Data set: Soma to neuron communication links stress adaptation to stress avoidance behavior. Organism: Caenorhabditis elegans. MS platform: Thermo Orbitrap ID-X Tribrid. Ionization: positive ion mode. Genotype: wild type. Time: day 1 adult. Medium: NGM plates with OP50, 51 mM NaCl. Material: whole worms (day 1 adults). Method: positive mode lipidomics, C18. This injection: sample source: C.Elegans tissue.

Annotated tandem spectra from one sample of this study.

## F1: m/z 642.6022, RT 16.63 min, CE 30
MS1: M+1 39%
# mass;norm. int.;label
90.0550;32;
95.0857;28;
97.1012;36;
238.2523;102;C16H32N+
250.2527;407;C17H32N+
251.2355;156;C17H31O+
256.2638;28;
268.2632;931;C17H34NO+
269.2666;31;
286.2738;399;C17H36NO2+
304.2842;53;C17H38NO3+
356.3542;70;
588.5728;54;
606.5816;280;C39H76NO3+ (2 H2O lost)
607.5865;27;
624.5923;999;C39H78NO4+ (H2O lost)
625.5959;94;
642.6041;28;C39H80NO5+ precursor
Annotation: [M+H]+ of Cer 39:0;O4, C39H79NO5.

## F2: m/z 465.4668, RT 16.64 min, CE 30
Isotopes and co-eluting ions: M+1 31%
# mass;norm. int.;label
53.9728;358;
57.0698;640;C4H9+
69.0699;436;C5H9+
71.0854;400;C5H11+
85.1013;461;C6H13+
97.1008;999;C7H13+
111.1170;702;C8H15+
125.1331;352;C9H17+
141.8881;336;
Annotation: Tentative composition C31H61O2+.

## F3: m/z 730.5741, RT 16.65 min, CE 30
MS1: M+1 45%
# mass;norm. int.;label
81.0697;45;C6H9+
83.0854;39;
95.0853;58;C7H11+
97.0644;21;
97.1009;39;
109.1008;35;
111.1164;20;
121.1007;43;C9H13+
135.1166;38;
149.1322;22;
265.2520;32;
294.3153;61;C20H40N+
307.2993;40;C21H39O+
339.2888;999;C21H39O3+
340.2923;39;
392.2920;189;C20H43NO4P+
Annotation: The ion is C41H81NO7P+. Likely class: Glycerophospholipids.

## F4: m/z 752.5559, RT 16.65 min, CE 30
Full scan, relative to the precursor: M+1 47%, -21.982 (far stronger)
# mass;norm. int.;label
81.0699;81;C6H9+
83.0858;72;C6H11+
88.1122;72;C5H14N+
95.0852;143;C7H11+
97.0647;92;C6H9O+
109.1008;120;C8H13+
120.9658;660;
121.1012;89;C9H13+
145.9977;119;C2H6NNaO3P+
164.0082;936;C2H8NNaO4P+
307.2991;338;C21H39O+
414.2749;96;C22H41NO4P+
441.2372;191;C21H39NaO6P+
589.5521;252;C37H74NaO3+ (C4H6NO4P lost)
611.5378;230;C39H72NaO3+ (C2H8NO4P lost)
709.5142;999;C39H75NaO7P+ (C2H5N lost)
710.5193;98;
752.5571;327;C41H80NNaO7P+ precursor
Annotation: The ion is C41H80NNaO7P+. Likely class: Glycerophospholipids. This ion alone may not settle the call.

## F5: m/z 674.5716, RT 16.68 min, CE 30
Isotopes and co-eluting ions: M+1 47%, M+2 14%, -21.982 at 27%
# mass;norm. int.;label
81.0700;104;C6H9+
95.0852;196;C7H11+
97.1009;120;C7H13+
109.1009;107;C8H13+
119.0856;150;C9H11+
121.1008;158;C9H13+
131.0853;115;C10H11+
133.1012;144;C10H13+
135.1167;134;C10H15+
171.1173;102;C13H15+
201.1638;134;C15H21+
203.1793;194;C15H23+
269.2247;163;
287.2375;148;
353.3042;999;C22H41O3+
355.3208;658;C22H43O3+
359.2591;119;C26H33N+•
361.2731;170;C23H37O3+
Annotation: Level 3: DG 39:5 | C42H72O5 | [M+NH4]+. Only the total of carbons and double bonds is known.

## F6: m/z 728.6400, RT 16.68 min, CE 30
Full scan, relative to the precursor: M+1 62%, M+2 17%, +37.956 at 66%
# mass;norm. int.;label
83.0491;214;C5H7O+
85.0645;145;C5H9O+
88.1117;98;
95.0490;150;C6H7O+
106.1384;68;
113.0595;999;C6H9O2+
173.0808;390;C8H13O4+
180.0799;80;C13H10N+
206.0973;77;
339.2883;149;C21H39O3+
402.0312;69;
404.3138;69;
476.3127;76;
Annotation: C43H86NO7+; most likely C43H82O7 as [M+NH4]+. No structure assigned.

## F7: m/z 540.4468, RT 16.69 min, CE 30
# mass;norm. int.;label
89.0595;874;
133.0860;930;
147.1848;290;
177.1119;276;
256.2636;999;C16H34NO+
283.2638;791;
284.2944;980;C18H38NO+
311.2927;764;
327.1990;335;
535.1141;260;
Annotation: The ion is C28H62NO8+. Likely class: Organooxygen compounds.

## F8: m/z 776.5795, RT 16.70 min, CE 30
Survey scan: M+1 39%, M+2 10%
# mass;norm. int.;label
83.0856;39;
85.1013;40;
86.0963;36;
95.0854;103;C7H11+
97.1010;53;C7H13+
109.1010;85;C8H13+
111.1169;29;
121.1012;36;
123.1168;23;
135.1172;22;
184.0730;880;C5H15NO4P+
185.0764;87;
265.2524;48;C18H33O+
267.2690;44;
605.5496;999;C39H73O4+ (C3H10NO5P lost)
606.5566;99;C35H77NO4P+ (C7H6O5 lost)
Annotation: [M+H]+ of PS O-36:1, C42H82NO9P.

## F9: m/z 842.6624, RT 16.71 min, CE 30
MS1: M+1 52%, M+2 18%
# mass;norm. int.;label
124.9993;22;
184.0730;999;C5H15NO4P+
659.6160;29;
842.6650;23;C48H93NO8P+ precursor
Annotation: C48H93NO8P+; most likely C48H92NO8P as [M+H]+. No structure assigned. Likely class: Glycerophospholipids.

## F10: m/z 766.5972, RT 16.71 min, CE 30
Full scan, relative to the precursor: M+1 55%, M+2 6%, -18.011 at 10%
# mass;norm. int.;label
81.0696;227;C6H9+
85.0648;254;C5H9O+
91.0537;187;C7H7+
93.0694;268;C7H9+
95.0851;274;C7H11+
105.0694;181;C8H9+
107.0853;189;C8H11+
117.0696;182;C9H9+
119.0853;219;C9H11+
121.1005;237;C9H13+
131.0853;300;C10H11+
133.1009;246;C10H13+
145.1005;245;C11H13+
159.1015;318;C8H15O3+
201.1633;292;C15H21+
443.3147;251;C28H43O4+
445.3326;177;C31H43NO+•
447.3469;999;C28H47O4+
Annotation: Tentative composition C48H80NO6+.

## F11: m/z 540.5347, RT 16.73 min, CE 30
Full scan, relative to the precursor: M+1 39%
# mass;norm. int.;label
60.0597;47;
82.0041;21;
88.1121;28;C5H14N+
89.0594;74;
133.0854;75;
177.1111;23;
186.0064;18;
256.2631;358;C16H34NO+
283.2624;157;C18H35O2+
284.2943;137;C18H38NO+
306.3485;19;
311.2940;260;C20H39O2+
327.2024;31;
344.9981;19;
535.4064;20;
540.5346;999;C34H70NO3+ precursor
Annotation: The ion is C34H70NO3+.

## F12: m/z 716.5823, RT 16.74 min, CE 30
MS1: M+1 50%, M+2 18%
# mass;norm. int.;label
79.0542;143;C6H7+
81.0698;253;C6H9+
85.0646;305;C5H9O+
89.0595;263;
93.0701;172;C7H9+
95.0854;309;C7H11+
109.1012;278;C8H13+
121.1013;132;C9H13+
123.1169;138;C9H15+
133.0860;294;
135.1172;209;C10H15+
149.1323;177;C11H17+
261.2207;177;C18H29O+
263.2363;156;C18H31O+
325.2737;263;C20H37O3+
419.3148;833;C26H43O4+
421.3309;999;C26H45O4+
597.4913;687;
Annotation: Tentative composition C44H78NO6+.

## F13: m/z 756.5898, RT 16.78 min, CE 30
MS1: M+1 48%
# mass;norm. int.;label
81.0698;79;C6H9+
83.0854;47;C6H11+
93.0696;25;
95.0853;96;C7H11+
97.0645;26;
97.1009;39;
107.0852;31;
109.1009;66;C8H13+
121.1006;54;C9H13+
123.1164;37;
135.1167;39;
291.2679;40;
294.3152;82;C20H40N+
307.2991;53;C21H39O+
353.3055;26;
365.3046;999;C23H41O3+
366.3084;63;
392.2922;193;C20H43NO4P+
Annotation: The ion is C43H83NO7P+. Likely class: Glycerophospholipids.

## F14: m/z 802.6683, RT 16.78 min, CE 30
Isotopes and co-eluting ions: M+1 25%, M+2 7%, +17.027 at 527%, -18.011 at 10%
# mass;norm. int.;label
121.1009;50;C9H13+
184.0730;999;C5H15NO4P+
185.0773;66;
238.2538;124;
239.2562;114;
250.2524;617;C17H32N+
250.2839;52;
251.2565;655;
252.2588;151;
268.2636;62;C17H34NO+
269.2648;45;
592.5928;36;
602.5765;46;
603.5924;101;
604.5884;194;
606.6125;38;
621.5902;36;
622.6063;47;
Annotation: ether phosphatidylcholine; PC O-38:1; C46H92NO7P; [M+H]+.

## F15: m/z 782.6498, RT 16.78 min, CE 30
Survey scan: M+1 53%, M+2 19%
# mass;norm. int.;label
236.2372;29;
238.2528;165;C16H32N+
250.2527;999;C17H32N+
251.2570;43;
252.2677;22;
268.2631;79;C17H34NO+
370.3676;26;
590.5858;48;C39H76NO2+ (C7H12O6 lost)
602.5869;209;C40H76NO2+ (C6H12O6 lost)
604.6024;74;C40H78NO2+ (C6H10O6 lost)
620.5974;43;C40H78NO3+ (C6H10O5 lost)
Annotation: C46H88NO8+; most likely C46H87NO8 as [M+H]+. No structure assigned.

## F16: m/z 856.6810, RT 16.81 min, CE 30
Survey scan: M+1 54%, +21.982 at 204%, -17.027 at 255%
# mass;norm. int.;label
184.0729;999;C5H15NO4P+
185.0773;221;
197.0831;210;C13H11NO+•
352.2159;186;C20H33O3P+•
454.1753;205;
582.5170;185;
602.0169;211;
Annotation: Precursor ion composition C49H95NO8P+; no structure assigned.

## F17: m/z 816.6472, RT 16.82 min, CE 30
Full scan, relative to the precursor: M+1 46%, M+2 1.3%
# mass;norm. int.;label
86.0962;30;
184.0732;999;C5H15NO4P+
Annotation: C46H91NO8P+; most likely C46H90NO8P as [M+H]+. No structure assigned. Likely class: Glycerophospholipids.

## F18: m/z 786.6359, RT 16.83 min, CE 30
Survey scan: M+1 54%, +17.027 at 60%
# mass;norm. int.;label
86.0961;27;
124.9996;21;
184.0731;999;C5H15NO4P+
645.5817;113;C42H77O4+ (C3H12NO3P lost)
646.5865;21;
Annotation: The ion is C45H89NO7P+. Likely class: Glycerophospholipids.

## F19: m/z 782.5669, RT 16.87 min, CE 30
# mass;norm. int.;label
184.0739;36;
224.2358;29;
236.2370;167;C16H30N+
238.2527;194;C16H32N+
250.2526;999;C17H32N+
252.2695;20;
268.2623;82;C17H34NO+
370.3670;23;
590.5868;40;C39H76NO2+ (C3H6NaO6P lost)
602.5872;270;
604.6003;102;
619.5673;30;
620.5936;43;C38H79NNaO3+ (C4H3O5P lost)
Annotation: [M+Na]+ of PE 37:1, C42H82NO8P. This ion alone may not settle the call.

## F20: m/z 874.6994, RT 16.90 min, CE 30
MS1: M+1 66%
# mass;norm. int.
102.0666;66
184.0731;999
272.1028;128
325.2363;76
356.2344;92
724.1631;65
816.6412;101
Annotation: No confident match or formula.

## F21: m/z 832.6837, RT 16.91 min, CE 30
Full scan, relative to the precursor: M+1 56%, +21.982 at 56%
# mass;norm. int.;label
184.0732;22;
238.2524;51;C16H32N+
250.2530;221;C17H32N+
251.2356;76;C17H31O+
268.2632;536;C17H34NO+
286.2737;215;C17H36NO2+
304.2840;27;
384.3843;53;
426.3944;20;
604.6053;20;
616.6024;32;
634.6118;226;C41H80NO3+ (C6H14O7 lost)
635.6186;20;
652.6232;999;C41H82NO4+ (C6H12O6 lost)
653.6249;101;
670.6321;80;C41H84NO5+ (C6H10O5 lost)
Annotation: C47H94NO10+; most likely C47H93NO10 as [M+H]+. No structure assigned. Likely class: Sphingolipids.

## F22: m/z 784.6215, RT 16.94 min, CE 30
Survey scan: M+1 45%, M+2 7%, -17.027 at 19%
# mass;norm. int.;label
83.0855;199;C6H11+
95.0860;188;C7H11+
97.1012;436;C7H13+
111.1165;281;C8H15+
184.0731;563;C5H15NO4P+
186.8790;133;
344.1682;113;
643.6003;999;C43H79O3+ (C2H8NO4P lost)
Annotation: The ion is C45H87NO7P+. Likely class: Glycerophospholipids.

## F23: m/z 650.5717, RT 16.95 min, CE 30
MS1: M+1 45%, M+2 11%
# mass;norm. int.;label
69.0696;73;C5H9+
81.0697;132;C6H9+
83.0853;107;C6H11+
95.0853;196;C7H11+
97.1010;79;C7H13+
107.0850;51;C8H11+
109.1010;140;C8H13+
121.1008;89;C9H13+
123.1165;90;C9H15+
135.1166;75;C10H15+
149.1325;65;C11H17+
163.1476;51;C12H19+
263.2362;71;C18H31O+
279.2685;57;C19H35O+
337.2735;959;C21H37O3+
338.2762;47;
353.3047;999;C22H41O3+
615.5345;361;C40H71O4+ (H2O + NH3 lost)
Annotation: Fragments are those of a diacylglycerol. Mass fits DG 18:2_19:1, C40H72O5, as [M+NH4]+.

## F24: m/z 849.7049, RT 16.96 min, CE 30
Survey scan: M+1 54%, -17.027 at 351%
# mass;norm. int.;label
184.0732;999;C5H15NO4P+
Annotation: The ion is C47H98N2O8P+. Likely class: Glycerophospholipids.

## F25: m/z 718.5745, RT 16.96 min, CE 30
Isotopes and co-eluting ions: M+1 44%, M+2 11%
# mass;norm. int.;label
81.0698;43;C6H9+
83.0854;41;C6H11+
85.1010;33;
95.0853;72;C7H11+
97.1010;49;C7H13+
109.1008;48;C8H13+
123.1167;28;
271.2631;43;C17H35O2+
294.3157;65;C20H40N+
307.2989;37;
327.2891;999;C20H39O3+
328.2924;58;
392.2924;180;C20H43NO4P+
Annotation: C40H81NO7P+; most likely C40H80NO7P as [M+H]+. No structure assigned. Likely class: Glycerophospholipids.

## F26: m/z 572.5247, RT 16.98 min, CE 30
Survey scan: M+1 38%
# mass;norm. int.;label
83.0489;190;C5H7O+
85.0645;127;C5H9O+
95.0488;31;
112.0753;53;
113.0594;999;C6H9O2+
173.0805;457;C8H13O4+
Annotation: Tentative composition C34H70NO5+.

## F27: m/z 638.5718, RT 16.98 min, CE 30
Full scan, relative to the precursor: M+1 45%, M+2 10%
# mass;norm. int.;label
69.0697;23;
81.0697;37;
83.0854;45;C6H11+
95.0853;66;C7H11+
97.1009;44;C7H13+
109.1009;46;C8H13+
111.1165;24;
121.1009;43;C9H13+
123.1164;21;
135.1165;41;C10H15+
149.1319;22;
247.2418;22;
265.2524;65;C18H33O+
339.2890;999;C21H39O3+
340.2926;69;
603.5342;269;C39H71O4+ (H2O + NH3 lost)
604.5366;38;
Annotation: diacylglycerol; DG 18:1_18:1; C39H72O5; [M+NH4]+. Double-bond positions are not determined.

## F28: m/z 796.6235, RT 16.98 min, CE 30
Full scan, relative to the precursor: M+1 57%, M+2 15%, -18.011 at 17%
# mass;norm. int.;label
95.0854;503;C7H11+
130.0892;217;
173.9052;206;
174.0917;279;C11H12NO+
184.0733;732;C5H15NO4P+
202.0871;999;
222.0909;191;C15H12NO+
228.1020;329;C14H14NO2+
234.1126;627;C13H16NO3+
270.1491;537;C17H20NO2+
338.2126;355;
406.2786;302;
570.7226;218;
746.5903;789;
778.6188;312;
Annotation: Level 3: PC O-38:4 | C46H86NO7P | [M+H]+.

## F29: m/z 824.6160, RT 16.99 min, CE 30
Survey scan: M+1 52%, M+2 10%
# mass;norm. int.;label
91.0543;29;
93.0694;27;
95.0853;88;C7H11+
97.1015;29;
105.0699;43;C8H9+
107.0853;35;
109.1014;50;C8H13+
119.0856;57;C9H11+
121.1015;47;C9H13+
131.0849;27;
133.1012;39;
161.1325;51;C12H17+
184.0735;47;
330.2795;30;
683.4413;30;
683.5967;999;C45H79O4+ (C2H8NO4P lost)
683.7477;28;
684.6017;121;
Annotation: [M+H]+ of PE 42:4, C47H86NO8P (rule-based lipid annotation).
